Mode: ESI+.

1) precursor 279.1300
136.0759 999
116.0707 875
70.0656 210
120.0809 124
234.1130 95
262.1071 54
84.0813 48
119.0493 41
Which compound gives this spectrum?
No confident match or formula. Retention time: 0.6 min.

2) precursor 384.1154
252.0728 999 C9H10N5O4+ (piece *n1cnc2c(NC(CC(=O)O)C(=O)O)ncnc21)
110.0711 111 C5H8N3+
384.1151 109 C14H18N5O8+ precursor
162.0776 100 C7H8N5+
84.0809 57 C5H10N+
136.0618 56 C5H6N5+ protonated adenine
234.0616 52
252.0975 50 C11H14N3O4+
Annotation?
C14H17N5O8, seen as [M+H]+; assigned to S-N6-succinyladenosine, O=C(O)CC(Nc1ncnc2c1ncn2C1OC(CO)C(O)C1O)C(=O)O. Likely class: Purine nucleosides. (p = 0.91). Retention time: 0.6 min.
Structure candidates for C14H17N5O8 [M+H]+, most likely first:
  S-N6-succinyladenosine, O=C(O)CC(Nc1ncnc2c1ncn2C1OC(CO)C(O)C1O)C(=O)O (0.91)
  other (0.09)

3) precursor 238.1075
192.1021 999 C11H14NO2+ (CH2O2 lost)
132.0807 790 C9H10N+
178.0858 464 C10H12NO2+ (C2H4O2 lost)
238.1065 390 C12H16NO4+ precursor
174.0912 132 C11H12NO+ (CH2O2 + H2O lost)
192.0662 109 C10H10NO3+ (C2H6O lost)
146.0969 75 C10H12N+ (C2H4O4 lost)
203.1289 73
72.0811 66 C4H10N+
125.9406 60
58.0654 44 C3H8N+
54.0193 41
Identity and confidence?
C12H16NO4+; most likely C12H15NO4 as [M+H]+. No structure assigned. Likely class: Carboxylic acids and derivatives. (p = 0.99). Retention time: 0.6 min.
Structure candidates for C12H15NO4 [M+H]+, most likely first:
  2-(2-carboxyethylamino)-3-phenylpropanoic acid, O=C(O)CCNC(Cc1ccccc1)C(=O)O (in silico) (0.22)
  other (0.78)

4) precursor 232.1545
85.0286 999 C4H5O2+
232.1545 323 C11H22NO4+ precursor
173.0810 140 C8H13O4+ (C3H9N lost)
60.0813 103 C3H10N+
What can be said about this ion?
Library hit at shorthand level: CAR 4:0 | C11H22NO4 | [M]+. Belongs to acylcarnitine. Retention time: 0.6 min.

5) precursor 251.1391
163.0391 999 C9H7O3+ (C4H12N2 lost)
251.1375 240 C13H19N2O3+ precursor
72.0811 224 C4H10N+
89.1074 213 C4H13N2+
234.1129 186 C13H16NO3+ (NH3 lost)
114.0662 101
Best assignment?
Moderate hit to Caffeoyl putrescin, NCCCCNC(=O)C=Cc1ccc(O)c(O)c1; C13H18N2O3 as [M+H]+. The formula is firmer than the structure. Belongs to Cinnamic acids and derivatives. Retention time: 0.6 min.

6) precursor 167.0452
140.0343 999 C6H6NO3+ (HCN lost)
167.0453 723 C7H7N2O3+ precursor
120.0809 72
84.9598 55
112.0394 51 C5H6NO2+ (C2HNO lost)
Annotation?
C7H7N2O3+; most likely C7H6N2O3 as [M+H]+. No structure assigned. Likely class: Pyridines and derivatives. (p = 0.96). Retention time: 0.7 min.
Structure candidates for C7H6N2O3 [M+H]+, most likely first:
  6-carbamoylpyridine-2-carboxylic acid, NC(=O)c1cccc(C(=O)O)n1 (0.12)
  2-carbamoylpyridine-4-carboxylic acid, NC(=O)c1cc(C(=O)O)ccn1 (0.08)
  other (0.80)

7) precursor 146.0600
146.0600 999 C9H8NO+ precursor
118.0652 578 C8H8N+ (CO lost)
128.9506 150
128.0491 134 C9H6N+ (H2O lost)
122.0191 111
123.9643 83
91.0544 65 C7H7+ (C2HNO lost)
88.9679 26
Annotation?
Composition C9H8NO+; not identified further. Likely class: Indoles and derivatives. (p = 1.00). Retention time: 1.0 min.

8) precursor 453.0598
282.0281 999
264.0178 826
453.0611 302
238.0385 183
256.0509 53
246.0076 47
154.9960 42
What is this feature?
No confident match or formula. Retention time: 1.7 min.

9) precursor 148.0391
92.0494 999 C6H6N+ (C2O2 lost)
148.0392 792 C8H6NO2+ precursor
110.0602 248
107.9503 136
121.0647 127
65.0391 76 C5H5+ (C3HNO2 lost)
125.9613 76
84.0445 75
138.0546 70
130.9664 69
120.0442 43 C7H6NO+ (CO lost)
121.0285 42 C7H5O2+ (HCN lost)
What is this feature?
Composition C8H6NO2+; not identified further. (p = 1.00). Retention time: 1.7 min.

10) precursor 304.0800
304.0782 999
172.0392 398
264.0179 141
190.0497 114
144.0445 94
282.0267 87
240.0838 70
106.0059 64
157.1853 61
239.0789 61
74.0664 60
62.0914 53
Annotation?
Unassigned. Retention time: 1.8 min.

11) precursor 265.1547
177.0547 999 C10H9O3+ feruloyl acylium
72.0811 352 C4H10N+ (piece *CCCCN)
145.0284 236 C9H5O2+
265.1540 133 C14H21N2O3+ precursor
248.1277 66 C14H18NO3+ (NH3 lost)
What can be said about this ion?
Feruloylputrescine, C14H20N2O3, [M+H]+, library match (level 2). SMILES COc1cc(C=CC(=O)NCCCCN)ccc1O Regioisomers cannot be ruled out by MS2. Belongs to Phenylpropanoids and polyketides / Cinnamic acids and derivatives. Retention time: 2.0 min.

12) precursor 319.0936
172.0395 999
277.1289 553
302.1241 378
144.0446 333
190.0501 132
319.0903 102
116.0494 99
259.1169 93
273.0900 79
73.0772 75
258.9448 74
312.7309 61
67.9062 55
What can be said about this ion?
No confident match or formula. Retention time: 2.1 min.

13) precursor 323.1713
177.0549 999 C10H9O3+
323.1688 343 C15H23N4O4+ precursor
145.0289 168 C9H5O2+
164.1069 86 C10H14NO+
305.1596 74
129.1138 58 C5H13N4+
112.0872 56 C5H10N3+
135.0805 49 C9H11O+
70.0655 44 C4H8N+
318.6592 43
260.2200 42
Which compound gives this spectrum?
C15H23N4O4+; most likely C15H22N4O4 as [M+H]+. No structure assigned. Likely class: Cinnamic acids and derivatives. (p = 0.94). Retention time: 2.1 min.
Structure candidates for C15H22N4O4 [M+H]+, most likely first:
  COc1cc(C=CC(=O)NCCC(O)CNC(=N)N)ccc1O (in silico) (0.11)
  COc1cc(C=CC(=O)NCC(O)CCNC(=N)N)ccc1O (in silico) (0.03)
  other (0.86)

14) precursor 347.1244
347.1245 999 C17H19N2O6+ precursor
329.1138 914 C17H17N2O5+ (H2O lost)
311.1022 534 C17H15N2O4+ (2 H2O lost)
301.1160 500
211.0871 341 C13H11N2O+
293.0922 305 C17H13N2O3+ (3 H2O lost)
239.0813 297 C14H11N2O2+
283.1088 119 C16H15N2O3+ (CH2O2 + H2O lost)
190.0320 103
265.1001 95
232.1037 76
72.9101 60
Best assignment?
C17H19N2O6+; most likely C17H18N2O6 as [M+H]+. No structure assigned. Likely class: Harmala alkaloids. (p = 0.98). Retention time: 2.2 min.
Structure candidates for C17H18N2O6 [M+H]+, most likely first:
  O=C(O)c1cc2c([nH]c3ccccc32)c(C(O)CC(O)C(O)CO)n1 (in silico) (0.13)
  O=C(O)C(O)CC(O)C(O)C(O)c1nccc2c1[nH]c1ccccc12 (in silico) (0.04)
  other (0.83)

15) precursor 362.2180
362.2177 999 C17H32NO7+ precursor
95.0857 428 C7H11+
165.0911 398 C10H13O2+
85.0286 378 C4H5O2+
239.1289 326
137.0960 130 C9H13O+
155.1063 96 C9H15O2+
60.0813 94 C3H10N+
70.0654 91 C4H8N+
201.1113 83 C10H17O4+
183.1020 74 C10H15O3+
151.8650 66
308.3045 62
78.9129 60
What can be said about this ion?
Lipid CAR 10:1;O3 (C17H31NO7, [M+H]+); chains and positions are not fixed. (p = 0.96). Retention time: 2.3 min.

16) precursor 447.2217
447.2203 999 C20H32N4NaO6+ precursor
350.1678 472 C15H25N3NaO5+ (C5H7NO lost)
235.1056 122 C10H16N2NaO3+
138.0521 100 C5H9NNaO2+
253.1161 99 C10H18N2NaO4+
207.1112 90 C9H16N2NaO2+
110.0712 75 C5H8N3+
86.0964 71 C5H12N+
173.1288 68 C8H17N2O2+
322.7489 66
359.7099 63
306.7458 58
127.8592 57
154.0477 56 C5H9NNaO3+
Which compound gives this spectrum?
C20H32N4NaO6+; most likely C20H32N4O6 as [M+Na]+. No structure assigned. Likely class: Polypeptides. (p = 0.92). Retention time: 2.3 min.

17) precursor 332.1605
70.0654 999 C4H8N+
132.0807 368 C9H10N+
120.0808 188 C8H10N+
201.1381 87 C13H17N2+
146.0446 80 C5H8NO4+
84.0808 71 C5H10N+
235.1084 65 C12H15N2O3+ (C5H7NO lost)
321.7540 63
288.1725 57
139.8565 55
213.8162 48
Annotation?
Best formula C17H21N3O4 as [M+H]+; not identified further. Retention time: 2.3 min.

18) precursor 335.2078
335.2075 999 C17H27N4O3+ precursor
289.2021 962 C16H25N4O+ (CH2O2 lost)
274.1909 269 C16H24N3O+ (CH3NO2 lost)
Best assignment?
Best formula C17H26N4O3 as [M+H]+; not identified further. Retention time: 2.3 min.

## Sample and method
Organism or sample type: Mus musculus
Acquired on: Q Exactive
This injection: method: C18 reverse phase, positive mode, Q Exactive; strain: C57BL/6N; setting: normal light:dark cycle; social defeat: SHC; material: feces; latitude and longitude as deposited: 40.10 N, 107.25 W; treatment: heat-killed Mycobacterium vaccae immunization (vs vehicle); time: day 62
Title: ONR Primary - Stool
